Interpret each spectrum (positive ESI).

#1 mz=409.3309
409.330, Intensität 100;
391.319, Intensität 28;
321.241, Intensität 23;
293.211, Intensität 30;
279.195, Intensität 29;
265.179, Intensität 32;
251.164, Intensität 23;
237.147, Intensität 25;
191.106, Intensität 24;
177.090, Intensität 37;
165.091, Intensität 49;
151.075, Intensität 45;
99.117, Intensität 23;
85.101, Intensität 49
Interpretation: Precursor ion composition C25H45O4+; no structure assigned. Retention 648 s.
Fragment ions: 85.101: C6H13+; 99.117: C7H15+; 151.075: C9H11O2+; 165.091: C10H13O2+; 177.090: C11H13O2+; 191.106: C12H15O2+; 237.147: C14H21O3+; 251.164: C15H23O3+; 265.179: C16H25O3+; 279.195: C17H27O3+; 293.211: C18H29O3+; 321.241: C20H33O3+ (loss of C5H12O); 391.319: C25H43O3+ (loss of H2O); 409.330: C25H45O4+ precursor

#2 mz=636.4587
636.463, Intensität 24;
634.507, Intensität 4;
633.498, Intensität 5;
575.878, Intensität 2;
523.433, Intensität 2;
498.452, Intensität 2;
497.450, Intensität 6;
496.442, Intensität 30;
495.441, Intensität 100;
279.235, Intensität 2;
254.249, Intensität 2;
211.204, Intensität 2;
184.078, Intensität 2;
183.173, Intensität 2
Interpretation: Lipid: PE 28:0 (C33H66NO8P, [M+H]+). Retention 717 s.
Fragment ions: 495.441: C31H59O4+; 636.463: C33H67NO8P+ precursor

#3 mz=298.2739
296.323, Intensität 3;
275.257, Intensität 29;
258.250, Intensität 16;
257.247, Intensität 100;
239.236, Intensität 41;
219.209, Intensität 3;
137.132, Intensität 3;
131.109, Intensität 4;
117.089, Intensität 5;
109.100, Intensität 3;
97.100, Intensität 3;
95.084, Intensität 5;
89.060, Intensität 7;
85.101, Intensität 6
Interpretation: Ion formula C18H36NO2+; adduct and structure open. Retention 619 s.
Fragment ions: 85.101: C6H13+; 239.236: C16H31O+ (loss of C2H5NO); 257.247: C16H33O2+ (loss of C2H3N)

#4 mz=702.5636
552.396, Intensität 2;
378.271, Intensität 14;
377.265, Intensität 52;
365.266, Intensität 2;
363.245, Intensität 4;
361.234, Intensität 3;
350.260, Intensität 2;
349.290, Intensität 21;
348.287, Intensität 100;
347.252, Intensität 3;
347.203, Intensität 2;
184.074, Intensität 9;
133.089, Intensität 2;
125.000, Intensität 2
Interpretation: No annotation. Retention 551 s.

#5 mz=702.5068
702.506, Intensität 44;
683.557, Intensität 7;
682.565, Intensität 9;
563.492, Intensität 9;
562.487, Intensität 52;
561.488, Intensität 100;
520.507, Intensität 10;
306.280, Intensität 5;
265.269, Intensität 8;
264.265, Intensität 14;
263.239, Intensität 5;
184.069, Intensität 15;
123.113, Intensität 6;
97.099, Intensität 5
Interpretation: Ion formula C38H73NO8P+; adduct and structure open. Likely class: Glycerophospholipids. Retention 759 s.
Fragment ions: 520.507: C34H66NO2+; 561.488: C36H65O4+; 702.506: C38H73NO8P+ precursor

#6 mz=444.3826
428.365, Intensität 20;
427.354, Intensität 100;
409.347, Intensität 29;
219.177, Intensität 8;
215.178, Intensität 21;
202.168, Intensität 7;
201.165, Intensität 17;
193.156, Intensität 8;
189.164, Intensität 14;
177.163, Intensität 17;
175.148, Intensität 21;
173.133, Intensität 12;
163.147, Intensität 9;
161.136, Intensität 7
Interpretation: C29H50NO2+; most likely C29H46O2 as [M+NH4]+. No structure assigned. Retention 596 s.
Fragment ions: 163.147: C12H19+; 175.148: C13H19+; 177.163: C13H21+; 189.164: C14H21+; 215.178: C16H23+; 409.347: C29H45O+ (loss of H2O + NH3); 427.354: C29H47O2+ (loss of NH3); 428.365: C29H48O2+•

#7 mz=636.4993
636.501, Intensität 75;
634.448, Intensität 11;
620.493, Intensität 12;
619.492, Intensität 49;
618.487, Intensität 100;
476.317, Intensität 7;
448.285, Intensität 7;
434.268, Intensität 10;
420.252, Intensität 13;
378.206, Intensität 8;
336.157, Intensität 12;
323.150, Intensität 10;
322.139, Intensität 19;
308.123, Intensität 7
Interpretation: Not annotated. Retention 823 s.

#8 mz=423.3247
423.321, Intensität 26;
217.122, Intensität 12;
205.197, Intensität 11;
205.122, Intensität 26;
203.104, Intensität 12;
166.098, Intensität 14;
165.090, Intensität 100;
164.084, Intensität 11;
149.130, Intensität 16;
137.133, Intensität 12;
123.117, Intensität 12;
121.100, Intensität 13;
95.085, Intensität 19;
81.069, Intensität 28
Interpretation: Ion formula C29H43O2+; adduct and structure open. Likely class: Prenol lipids. Retention 732 s.
Possible structures (probability): 0.30 Vatiquinone, CC(C)=CCCC(C)=CCCC(C)=CCCC(C)(O)CCC1=C(C)C(=O)C(C)=C(C)C1=O as [M+H-H2O]+; 0.10 CC(C)=CCCC(C)=CC=CC(C)=CCCC1(C)CCc2c(C)c(O)c(C)c(C)c2O1 as [M+H]+; 0.60 none of these
Fragment ions: 81.069: C6H9+; 95.085: C7H11+; 123.117: C9H15+; 165.090: C10H13O2+; 166.098: C10H14O2+•; 205.122: C13H17O2+; 217.122: C14H17O2+; 423.321: C29H43O2+ precursor

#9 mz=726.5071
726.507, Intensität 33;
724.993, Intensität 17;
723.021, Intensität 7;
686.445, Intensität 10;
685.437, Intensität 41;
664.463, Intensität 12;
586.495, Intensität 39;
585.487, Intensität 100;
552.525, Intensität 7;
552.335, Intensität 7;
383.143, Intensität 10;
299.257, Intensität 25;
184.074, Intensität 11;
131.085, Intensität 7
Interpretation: Ion formula C40H73NO8P+; adduct and structure open. Likely class: Glycerophospholipids. Retention 747 s.
Fragment ions: 131.085: C10H11+; 299.257: C18H35O3+; 585.487: C38H65O4+; 586.495: C34H69NO4P+; 726.507: C40H73NO8P+ precursor

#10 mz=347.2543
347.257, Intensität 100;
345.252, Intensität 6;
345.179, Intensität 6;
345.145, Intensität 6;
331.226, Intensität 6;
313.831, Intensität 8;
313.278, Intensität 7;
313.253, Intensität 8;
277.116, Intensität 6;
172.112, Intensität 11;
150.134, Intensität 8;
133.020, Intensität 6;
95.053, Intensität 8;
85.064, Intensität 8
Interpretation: Unassigned. Retention 565 s.

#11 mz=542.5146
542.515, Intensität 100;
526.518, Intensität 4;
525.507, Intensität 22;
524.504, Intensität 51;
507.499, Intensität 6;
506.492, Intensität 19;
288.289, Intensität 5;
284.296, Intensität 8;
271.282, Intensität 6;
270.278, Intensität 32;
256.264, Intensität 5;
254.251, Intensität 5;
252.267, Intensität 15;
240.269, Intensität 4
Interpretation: C33H68NO4+; most likely C33H67NO4 as [M+H]+. No structure assigned. Likely class: Sphingolipids. Retention 762 s.
Fragment ions: 240.269: C16H34N+; 252.267: C17H34N+; 256.264: C16H34NO+; 270.278: C17H36NO+; 288.289: C17H38NO2+; 506.492: C33H64NO2+ (loss of 2 H2O); 524.504: C33H66NO3+ (loss of H2O); 542.515: C33H68NO4+ precursor

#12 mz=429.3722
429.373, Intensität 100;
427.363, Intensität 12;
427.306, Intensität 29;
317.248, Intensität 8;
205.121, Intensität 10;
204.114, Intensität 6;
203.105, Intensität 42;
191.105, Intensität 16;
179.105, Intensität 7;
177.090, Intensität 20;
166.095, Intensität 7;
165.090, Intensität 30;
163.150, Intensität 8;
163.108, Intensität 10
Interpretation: Ion formula C29H49O2+; adduct and structure open. Retention 807 s.
Fragment ions: 165.090: C10H13O2+; 177.090: C11H13O2+; 203.105: C13H15O2+; 204.114: C13H16O2+•; 205.121: C13H17O2+; 317.248: C21H33O2+; 429.373: C29H49O2+ precursor

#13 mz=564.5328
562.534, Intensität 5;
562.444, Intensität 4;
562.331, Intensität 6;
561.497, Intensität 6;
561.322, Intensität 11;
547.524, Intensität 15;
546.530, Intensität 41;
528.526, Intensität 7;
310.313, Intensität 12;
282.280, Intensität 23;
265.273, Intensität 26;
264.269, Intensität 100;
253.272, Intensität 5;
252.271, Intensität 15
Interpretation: Lipid: Cer 18:1;O2/18:1 (C36H69NO3, [M+H]+). Retention 842 s.
Fragment ions: 264.269: C18H34N+

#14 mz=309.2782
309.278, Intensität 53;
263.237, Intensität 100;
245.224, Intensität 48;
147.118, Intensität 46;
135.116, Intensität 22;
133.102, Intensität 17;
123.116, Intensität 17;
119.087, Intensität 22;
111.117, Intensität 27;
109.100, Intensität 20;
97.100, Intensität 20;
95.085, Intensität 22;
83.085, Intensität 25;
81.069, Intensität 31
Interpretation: C20H37O2+; most likely C20H36O2 as [M+H]+. No structure assigned. Likely class: Fatty Acyls. Retention 589 s.
Fragment ions: 81.069: C6H9+; 83.085: C6H11+; 95.085: C7H11+; 109.100: C8H13+; 111.117: C8H15+; 123.116: C9H15+; 135.116: C10H15+; 263.237: C18H31O+ (loss of C2H6O); 309.278: C20H37O2+ precursor

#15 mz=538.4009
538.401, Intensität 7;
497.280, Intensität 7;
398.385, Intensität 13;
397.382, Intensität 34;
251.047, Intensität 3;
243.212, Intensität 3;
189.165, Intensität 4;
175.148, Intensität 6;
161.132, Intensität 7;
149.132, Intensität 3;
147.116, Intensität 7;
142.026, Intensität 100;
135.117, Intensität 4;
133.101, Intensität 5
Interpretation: C31H57NO4P+; most likely C31H56NO4P as [M+H]+. No structure assigned. Likely class: Steroids and steroid derivatives. Retention 595 s.
Possible structures for C31H56NO4P [M+H]+ (probability): 0.30 CCC(CCC(C)C1CCC2C3CC=C4CC(OP(=O)(O)OCCN)CCC4(C)C3CCC12C)C(C)C; 0.70 none of these
Fragment ions: 133.101: C10H13+; 135.117: C10H15+; 142.026: C2H9NO4P+; 147.116: C11H15+; 161.132: C12H17+; 175.148: C13H19+; 397.382: C29H49+; 538.401: C31H57NO4P+ precursor

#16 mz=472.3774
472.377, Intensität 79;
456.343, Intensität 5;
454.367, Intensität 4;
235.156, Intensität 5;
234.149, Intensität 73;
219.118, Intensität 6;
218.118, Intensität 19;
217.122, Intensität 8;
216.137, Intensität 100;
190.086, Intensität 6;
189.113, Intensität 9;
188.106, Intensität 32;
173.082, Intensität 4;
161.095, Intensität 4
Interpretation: Best ion formula, uncertain: C30H50NO3+. Retention 784 s.
Fragment ions: 161.095: C11H13O+; 188.106: C12H14NO+; 190.086: C11H12NO2+; 216.137: C14H18NO+; 217.122: C14H17O2+; 218.118: C13H16NO2+; 234.149: C14H20NO2+; 454.367: C30H48NO2+ (loss of H2O); 472.377: C30H50NO3+ precursor

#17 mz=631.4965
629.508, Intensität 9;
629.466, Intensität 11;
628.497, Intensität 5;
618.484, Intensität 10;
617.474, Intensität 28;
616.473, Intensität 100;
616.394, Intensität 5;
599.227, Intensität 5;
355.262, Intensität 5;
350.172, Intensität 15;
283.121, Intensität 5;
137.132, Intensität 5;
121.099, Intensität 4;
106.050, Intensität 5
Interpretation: Unassigned. Retention 754 s.

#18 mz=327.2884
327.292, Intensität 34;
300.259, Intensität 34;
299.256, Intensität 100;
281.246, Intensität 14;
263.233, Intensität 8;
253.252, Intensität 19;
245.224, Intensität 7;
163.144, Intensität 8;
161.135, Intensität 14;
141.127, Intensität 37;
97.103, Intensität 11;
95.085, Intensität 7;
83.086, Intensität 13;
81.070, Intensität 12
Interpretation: C20H39O3+; most likely C20H38O3 as [M+H]+. No structure assigned. Retention 638 s.
Possible structures for C20H38O3 [M+H]+ (probability): 0.25 ethyl 10-oxooctadecanoate, CCCCCCCCC(=O)CCCCCCCCC(=O)OCC; 0.75 none of these
Fragment ions: 81.070: C6H9+; 83.086: C6H11+; 95.085: C7H11+; 141.127: C9H17O+; 253.252: C17H33O+ (loss of C3H6O2); 281.246: C18H33O2+ (loss of C2H6O); 299.256: C18H35O3+ (loss of C2H4)

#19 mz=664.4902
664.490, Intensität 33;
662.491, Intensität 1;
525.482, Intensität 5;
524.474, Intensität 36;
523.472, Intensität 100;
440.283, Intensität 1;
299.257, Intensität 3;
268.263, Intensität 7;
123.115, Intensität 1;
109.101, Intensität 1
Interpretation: PE 30:0, C35H70NO8P, [M+H]+; phosphatidylethanolamine by its class-specific fragments. Retention 756 s.
Fragment ions: 268.263: C17H34NO+; 523.472: C33H63O4+; 664.490: C35H71NO8P+ precursor

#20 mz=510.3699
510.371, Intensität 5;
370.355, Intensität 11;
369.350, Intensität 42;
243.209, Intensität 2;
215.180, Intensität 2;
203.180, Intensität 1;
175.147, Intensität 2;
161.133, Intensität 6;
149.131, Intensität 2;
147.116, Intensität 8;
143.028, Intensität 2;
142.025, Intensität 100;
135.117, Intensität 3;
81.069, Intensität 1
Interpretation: C29H52NO4P, [M+H]+: CC(C)CCCC(C)C1CCC2C3CC=C4CC(OP(=O)(O)OCCN)CCC4(C)C3CCC12C or an isomer (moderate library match). Retention 552 s.
Fragment ions: 81.069: C6H9+; 135.117: C10H15+; 142.025: C2H9NO4P+; 147.116: C11H15+; 161.133: C12H17+; 369.350: C27H45+; 510.371: C29H53NO4P+ precursor

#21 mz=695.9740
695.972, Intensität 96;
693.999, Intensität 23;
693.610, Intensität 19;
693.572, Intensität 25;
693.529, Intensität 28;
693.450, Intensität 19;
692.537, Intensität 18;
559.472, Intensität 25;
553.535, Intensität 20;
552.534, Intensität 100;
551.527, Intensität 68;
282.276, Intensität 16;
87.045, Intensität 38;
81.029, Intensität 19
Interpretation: No annotation. Retention 720 s.

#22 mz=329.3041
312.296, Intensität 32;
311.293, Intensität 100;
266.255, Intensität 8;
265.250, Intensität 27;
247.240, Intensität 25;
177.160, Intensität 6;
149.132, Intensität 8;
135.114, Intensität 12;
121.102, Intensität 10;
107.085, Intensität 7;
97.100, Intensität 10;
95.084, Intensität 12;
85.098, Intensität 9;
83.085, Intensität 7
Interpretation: Ion formula C20H41O3+; adduct and structure open. This ion alone may not settle the call. Retention 623 s.
Fragment ions: 83.085: C6H11+; 95.084: C7H11+; 97.100: C7H13+; 107.085: C8H11+; 149.132: C11H17+; 247.240: C18H31+ (loss of C2H10O3); 311.293: C20H39O2+ (loss of H2O)

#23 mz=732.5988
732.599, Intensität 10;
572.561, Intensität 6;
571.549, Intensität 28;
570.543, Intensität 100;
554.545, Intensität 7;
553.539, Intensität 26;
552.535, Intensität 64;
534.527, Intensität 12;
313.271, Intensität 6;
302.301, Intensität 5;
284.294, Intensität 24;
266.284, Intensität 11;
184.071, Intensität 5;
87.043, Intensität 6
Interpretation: C41H82NO9+; most likely C41H81NO9 as [M+H]+. No structure assigned. Likely class: Sphingolipids. Retention 746 s.
Fragment ions: 87.043: C4H7O2+; 266.284: C18H36N+; 284.294: C18H38NO+; 313.271: C19H37O3+; 552.535: C35H70NO3+; 570.543: C35H72NO4+; 572.561: C35H74NO4+; 732.599: C41H82NO9+ precursor

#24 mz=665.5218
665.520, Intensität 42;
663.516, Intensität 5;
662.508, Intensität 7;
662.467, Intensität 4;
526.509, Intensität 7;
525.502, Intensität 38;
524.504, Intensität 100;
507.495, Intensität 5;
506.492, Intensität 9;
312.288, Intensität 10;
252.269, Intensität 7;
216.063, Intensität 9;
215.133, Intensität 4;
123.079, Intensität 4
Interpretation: C35H74N2O7P+; most likely C35H73N2O7P as [M+H]+. No structure assigned. Likely class: Organic phosphoric acids and derivatives. Retention 654 s.
Fragment ions: 216.063: C5H15NO6P+; 312.288: C19H38NO2+; 506.492: C33H64NO2+; 524.504: C33H66NO3+

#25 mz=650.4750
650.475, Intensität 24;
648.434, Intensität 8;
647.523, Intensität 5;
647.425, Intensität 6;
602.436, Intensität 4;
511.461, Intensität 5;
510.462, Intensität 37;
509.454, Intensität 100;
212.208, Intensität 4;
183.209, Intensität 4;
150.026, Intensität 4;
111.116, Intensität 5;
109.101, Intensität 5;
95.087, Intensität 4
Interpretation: phosphatidylethanolamine; PE 29:0; C34H68NO8P; [M+H]+. Sum composition; the individual chains are not resolved. Retention 731 s.
Fragment ions: 109.101: C8H13+; 111.116: C8H15+; 509.454: C32H61O4+; 650.475: C34H69NO8P+ precursor

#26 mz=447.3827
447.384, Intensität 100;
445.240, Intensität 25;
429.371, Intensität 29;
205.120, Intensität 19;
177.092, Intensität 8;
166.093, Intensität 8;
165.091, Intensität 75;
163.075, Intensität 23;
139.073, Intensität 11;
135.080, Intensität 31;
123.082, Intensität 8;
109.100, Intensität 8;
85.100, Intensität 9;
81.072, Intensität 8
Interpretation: Ion formula C29H51O3+; adduct and structure open. Likely class: Prenol lipids. Retention 800 s.
Possible structures for C29H50O3 [M+H]+ (probability): 0.30 Tocopherylquinone, CC1=C(C)C(=O)C(CCC(C)(O)CCCC(C)CCCC(C)CCCC(C)C)=C(C)C1=O; 0.10 Cc1c(O)c(C)c2c(c1CO)OC(C)(CCCC(C)CCCC(C)CCCC(C)C)CC2; 0.09 Cc1c(C)c2c(c(C)c1O)CCC(C)(CCCC(C)CC(O)CC(C)CCCC(C)C)O2; 0.06 13-hydroxy-alpha-tocopherol, Cc1c(C)c2c(c(C)c1O)CCC(C)(CCCC(C)CCCC(C)CCCC(C)CO)O2; 0.05 Cc1c(C)c2c(c(C)c1O)CCC(C)(CCCC(C)CCCC(C)CCC(O)C(C)C)O2; 0.40 none of these
Fragment ions: 135.080: C9H11O+; 163.075: C10H11O2+; 165.091: C10H13O2+; 429.371: C29H49O2+ (loss of H2O); 447.384: C29H51O3+ precursor

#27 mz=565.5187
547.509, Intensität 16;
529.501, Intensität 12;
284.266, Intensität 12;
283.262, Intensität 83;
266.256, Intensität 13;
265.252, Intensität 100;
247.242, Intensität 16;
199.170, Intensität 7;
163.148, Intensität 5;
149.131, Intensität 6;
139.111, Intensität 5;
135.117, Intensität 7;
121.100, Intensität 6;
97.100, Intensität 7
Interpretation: Ion formula C36H69O4+; adduct and structure open. Likely class: Fatty Acyls. Retention 632 s.
Fragment ions: 97.100: C7H13+; 121.100: C9H13+; 135.117: C10H15+; 139.111: C9H15O+; 149.131: C11H17+; 163.148: C12H19+; 199.170: C12H23O2+; 247.242: C18H31+; 265.252: C18H33O+; 283.262: C18H35O2+; 547.509: C36H67O3+ (loss of H2O)

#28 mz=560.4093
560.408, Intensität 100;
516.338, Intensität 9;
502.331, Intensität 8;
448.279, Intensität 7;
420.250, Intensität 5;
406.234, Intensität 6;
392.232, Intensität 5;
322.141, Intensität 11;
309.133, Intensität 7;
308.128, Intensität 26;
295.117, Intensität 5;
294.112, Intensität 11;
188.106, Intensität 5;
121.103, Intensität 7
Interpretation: Unassigned. Retention 731 s.

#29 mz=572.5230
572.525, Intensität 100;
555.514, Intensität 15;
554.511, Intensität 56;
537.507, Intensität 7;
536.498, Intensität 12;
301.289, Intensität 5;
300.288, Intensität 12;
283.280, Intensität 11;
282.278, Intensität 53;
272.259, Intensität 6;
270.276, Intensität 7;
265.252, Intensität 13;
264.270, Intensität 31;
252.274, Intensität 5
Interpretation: C34H70NO5+; most likely C34H69NO5 as [M+H]+. No structure assigned. Retention 772 s.
Fragment ions: 265.252: C18H33O+; 272.259: C16H34NO2+; 282.278: C18H36NO+; 300.288: C18H38NO2+; 554.511: C34H68NO4+ (loss of H2O); 572.525: C34H70NO5+ precursor

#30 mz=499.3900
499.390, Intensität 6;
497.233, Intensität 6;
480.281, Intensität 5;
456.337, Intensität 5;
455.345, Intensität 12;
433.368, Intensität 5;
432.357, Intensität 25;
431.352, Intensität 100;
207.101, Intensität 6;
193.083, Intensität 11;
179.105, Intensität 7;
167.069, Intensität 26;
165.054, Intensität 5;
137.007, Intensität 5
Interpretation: Not annotated. Retention 778 s.

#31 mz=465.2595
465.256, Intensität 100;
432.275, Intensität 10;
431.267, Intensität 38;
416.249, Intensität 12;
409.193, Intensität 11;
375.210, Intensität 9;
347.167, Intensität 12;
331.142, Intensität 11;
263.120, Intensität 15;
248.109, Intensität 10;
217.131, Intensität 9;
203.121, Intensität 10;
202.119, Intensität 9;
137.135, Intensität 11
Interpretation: Not annotated. Retention 655 s.

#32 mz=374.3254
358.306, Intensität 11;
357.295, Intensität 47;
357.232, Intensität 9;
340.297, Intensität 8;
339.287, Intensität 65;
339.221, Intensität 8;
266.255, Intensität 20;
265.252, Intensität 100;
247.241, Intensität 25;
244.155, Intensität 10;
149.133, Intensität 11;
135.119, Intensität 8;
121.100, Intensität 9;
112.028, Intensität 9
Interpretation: [M+NH4]+ of MG 18:1, C21H40O4. Retention 584 s.
Fragment ions: 121.100: C9H13+; 149.133: C11H17+; 247.241: C18H31+; 265.252: C18H33O+; 339.287: C21H39O3+ (loss of H2O + NH3)

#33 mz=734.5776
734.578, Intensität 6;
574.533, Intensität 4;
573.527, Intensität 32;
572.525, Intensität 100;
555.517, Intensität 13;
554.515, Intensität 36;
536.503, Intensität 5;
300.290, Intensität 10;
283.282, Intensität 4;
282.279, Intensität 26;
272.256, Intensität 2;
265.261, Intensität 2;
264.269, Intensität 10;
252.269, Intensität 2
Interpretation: C40H80NO10+; most likely C40H79NO10 as [M+H]+. No structure assigned. Likely class: Sphingolipids. Retention 710 s.
Fragment ions: 264.269: C18H34N+; 282.279: C18H36NO+; 300.290: C18H38NO2+; 536.503: C34H66NO3+; 554.515: C34H68NO4+; 572.525: C34H70NO5+; 734.578: C40H80NO10+ precursor

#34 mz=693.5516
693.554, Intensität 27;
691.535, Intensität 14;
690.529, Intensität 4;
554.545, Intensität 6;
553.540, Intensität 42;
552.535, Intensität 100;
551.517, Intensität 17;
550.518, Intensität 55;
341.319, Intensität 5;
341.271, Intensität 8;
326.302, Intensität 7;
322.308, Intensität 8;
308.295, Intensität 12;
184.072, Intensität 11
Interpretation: Ion formula C37H78N2O7P+; adduct and structure open. Likely class: Organic phosphoric acids and derivatives. Retention 714 s.
Fragment ions: 184.072: C5H15NO4P+; 308.295: C20H38NO+; 322.308: C21H40NO+; 341.319: C25H41+; 550.518: C35H68NO3+; 552.535: C35H70NO3+; 693.554: C37H78N2O7P+ precursor

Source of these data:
Source: Mus musculus
MS platform: maXis
Run details: health: autism spectrum disorder model
Data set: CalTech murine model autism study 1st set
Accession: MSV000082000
